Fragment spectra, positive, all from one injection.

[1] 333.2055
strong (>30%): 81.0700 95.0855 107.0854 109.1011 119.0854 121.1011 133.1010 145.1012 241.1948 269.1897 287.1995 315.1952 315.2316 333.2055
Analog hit: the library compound | C=C1CCC2C(C)(C(=O)O)CCCC2(C)C1CCC(=CCO)CO | [M+H-H2O]+ | delta +13.9793 | +O -H2. 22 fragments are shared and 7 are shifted. Ion formula C20H29O4+. The scaffold is a hypothesis. Observed at 188 s.
Peaks: 81.0700 C6H9+; 95.0855 C7H11+; 107.0854 C8H11+; 109.1011 C8H13+; 119.0854 C9H11+; 145.1012 C11H13+; 269.1897 C19H25O+; 287.1995 C19H27O2+; 315.1952 C20H27O3+; 333.2055 C20H29O4+ (precursor)

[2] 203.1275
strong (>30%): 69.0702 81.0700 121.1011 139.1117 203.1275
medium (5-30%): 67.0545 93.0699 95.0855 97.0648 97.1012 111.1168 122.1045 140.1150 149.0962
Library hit: Sebacic acid; C10H18O4; [M+H]+; O=C(O)CCCCCCCCC(=O)O. Observed at 190 s.
Peaks: 67.0545 C5H7+; 69.0702 C5H9+; 81.0700 C6H9+; 93.0699 C7H9+; 95.0855 C7H11+; 97.0648 C6H9O+; 97.1012 C7H13+; 111.1168 C8H15+; 139.1117 C9H15O+; 149.0962 C10H13O+; 203.1275 C10H19O4+ (precursor)

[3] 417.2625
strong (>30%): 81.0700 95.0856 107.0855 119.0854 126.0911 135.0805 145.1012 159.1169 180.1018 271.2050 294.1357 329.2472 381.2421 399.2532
Composition C25H37O5+; not identified further. (p = 0.99). Observed at 189 s.
Peaks: 81.0700 C6H9+; 95.0856 C7H11+; 107.0855 C8H11+; 119.0854 C9H11+; 135.0805 C9H11O+; 145.1012 C11H13+; 159.1169 C12H15+; 271.2050 C19H27O+; 329.2472 C22H33O2+; 381.2421 C25H33O3+; 399.2532 C25H35O4+

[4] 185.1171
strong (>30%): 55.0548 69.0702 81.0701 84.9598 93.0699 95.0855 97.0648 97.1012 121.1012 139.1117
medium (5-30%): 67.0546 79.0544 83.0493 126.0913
Composition C10H17O3+; not identified further. (p = 1.00). Observed at 191 s.
Peaks: 55.0548 C4H7+; 67.0546 C5H7+; 69.0702 C5H9+; 79.0544 C6H7+; 81.0701 C6H9+; 83.0493 C5H7O+; 93.0699 C7H9+; 95.0855 C7H11+; 97.0648 C6H9O+; 97.1012 C7H13+; 139.1117 C9H15O+

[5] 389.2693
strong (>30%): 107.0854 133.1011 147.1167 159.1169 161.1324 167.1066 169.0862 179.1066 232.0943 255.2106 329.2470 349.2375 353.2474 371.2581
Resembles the [M+H-H2O]+ spectrum of a known compound (CC(C(O)CC(=O)O)C1CCC2C3C(O)CC4CC(O)CCC4(C)C3CCC12C, m/z 391.2843); the precursor differs by -H2. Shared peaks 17, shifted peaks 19. That gives C24H37O4+. The formula is firmer than the structure. Observed at 192 s.
Peaks: 107.0854 C8H11+; 147.1167 C11H15+; 159.1169 C12H15+; 161.1324 C12H17+; 167.1066 C10H15O2+; 169.0862 C9H13O3+; 179.1066 C11H15O2+; 255.2106 C19H27+; 353.2474 C24H33O2+; 371.2581 C24H35O3+

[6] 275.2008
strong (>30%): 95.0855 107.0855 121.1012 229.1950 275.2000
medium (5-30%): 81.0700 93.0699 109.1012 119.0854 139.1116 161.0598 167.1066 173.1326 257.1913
Composition C18H27O2+; not identified further. (p = 1.00). Observed at 192 s.
Peaks: 81.0700 C6H9+; 93.0699 C7H9+; 95.0855 C7H11+; 107.0855 C8H11+; 109.1012 C8H13+; 119.0854 C9H11+; 139.1116 C9H15O+; 161.0598 C10H9O2+; 167.1066 C10H15O2+; 173.1326 C13H17+; 229.1950 C17H25+; 257.1913 C18H25O+; 275.2000 C18H27O2+ (precursor)

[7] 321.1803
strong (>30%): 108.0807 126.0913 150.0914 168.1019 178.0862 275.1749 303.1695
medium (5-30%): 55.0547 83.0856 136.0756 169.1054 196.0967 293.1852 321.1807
Composition C17H25N2O4+; not identified further. (p = 1.00). Observed at 187 s.
Peaks: 55.0547 C4H7+; 83.0856 C6H11+; 108.0807 C7H10N+; 126.0913 C7H12NO+; 136.0756 C8H10NO+; 150.0914 C9H12NO+; 168.1019 C9H14NO2+; 178.0862 C10H12NO2+; 196.0967 C10H14NO3+; 275.1749 C16H23N2O2+; 293.1852 C16H25N2O3+; 303.1695 C17H23N2O3+; 321.1807 C17H25N2O4+ (precursor)

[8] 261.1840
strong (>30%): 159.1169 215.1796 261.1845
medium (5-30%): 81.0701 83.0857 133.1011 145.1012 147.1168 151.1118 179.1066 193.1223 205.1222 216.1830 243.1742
Composition C17H25O2+; not identified further. (p = 1.00). Observed at 194 s.
Peaks: 81.0701 C6H9+; 83.0857 C6H11+; 145.1012 C11H13+; 147.1168 C11H15+; 151.1118 C10H15O+; 159.1169 C12H15+; 179.1066 C11H15O2+; 193.1223 C12H17O2+; 205.1222 C13H17O2+; 215.1796 C16H23+; 243.1742 C17H23O+; 261.1845 C17H25O2+ (precursor)

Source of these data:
Species: Rattus norvegicus
Acquired on: Q Exactive
Preparation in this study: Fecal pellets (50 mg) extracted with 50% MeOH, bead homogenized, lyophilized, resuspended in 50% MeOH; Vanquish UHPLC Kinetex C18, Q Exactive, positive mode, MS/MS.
Material: feces
Data set: ONR RatStudy
Accession: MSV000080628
